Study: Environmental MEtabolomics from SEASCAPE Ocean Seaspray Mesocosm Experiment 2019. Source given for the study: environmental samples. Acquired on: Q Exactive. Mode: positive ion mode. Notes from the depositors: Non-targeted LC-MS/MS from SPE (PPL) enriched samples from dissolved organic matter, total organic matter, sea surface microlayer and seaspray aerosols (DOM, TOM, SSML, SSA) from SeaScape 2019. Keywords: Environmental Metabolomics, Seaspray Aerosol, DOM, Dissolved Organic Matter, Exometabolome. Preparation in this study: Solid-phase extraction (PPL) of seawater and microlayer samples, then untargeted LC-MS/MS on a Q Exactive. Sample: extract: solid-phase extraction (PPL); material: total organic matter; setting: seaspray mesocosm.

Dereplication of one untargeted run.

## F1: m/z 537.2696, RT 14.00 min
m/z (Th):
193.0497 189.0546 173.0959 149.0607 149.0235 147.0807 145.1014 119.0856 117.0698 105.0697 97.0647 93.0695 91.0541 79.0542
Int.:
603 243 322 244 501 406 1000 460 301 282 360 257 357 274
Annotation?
The ion is C28H41O10+. Estimated probability 0.97.
Peaks:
- 79.0542 C6H7+
- 91.0541 C7H7+
- 93.0695 C7H9+
- 97.0647 C6H9O+
- 105.0697 C8H9+
- 117.0698 C9H9+
- 119.0856 C9H11+
- 145.1014 C11H13+
- 147.0807 C10H11O+
- 149.0235 C8H5O3+
- 173.0959 C12H13O+
- 189.0546 C11H9O3+
- 193.0497 C10H9O4+

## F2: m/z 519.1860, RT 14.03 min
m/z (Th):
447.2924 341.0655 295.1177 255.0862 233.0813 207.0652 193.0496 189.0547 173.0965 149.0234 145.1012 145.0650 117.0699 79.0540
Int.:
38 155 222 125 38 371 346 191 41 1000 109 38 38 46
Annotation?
Best ion formula, uncertain: C26H31O11+. Estimated probability 0.65.
Peaks:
- 79.0540 C6H7+
- 145.1012 C11H13+
- 149.0234 C8H5O3+
- 173.0965 C12H13O+
- 189.0547 C11H9O3+
- 193.0496 C10H9O4+
- 207.0652 C11H11O4+
- 255.0862 C12H15O6+
- 295.1177 C15H19O6+
- 341.0655 C18H13O7+ (C8H18O4 lost)

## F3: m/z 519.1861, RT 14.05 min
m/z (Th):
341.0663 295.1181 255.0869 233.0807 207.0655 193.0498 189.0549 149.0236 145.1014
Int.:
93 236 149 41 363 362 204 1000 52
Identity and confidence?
Best ion formula, uncertain: C26H31O11+. Estimated probability 0.57.
Peaks:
- 145.1014 C11H13+
- 149.0236 C8H5O3+
- 189.0549 C11H9O3+
- 193.0498 C10H9O4+
- 207.0655 C11H11O4+
- 233.0807 C13H13O4+
- 255.0869 C12H15O6+
- 295.1181 C15H19O6+
- 341.0663 C18H13O7+ (C8H18O4 lost)
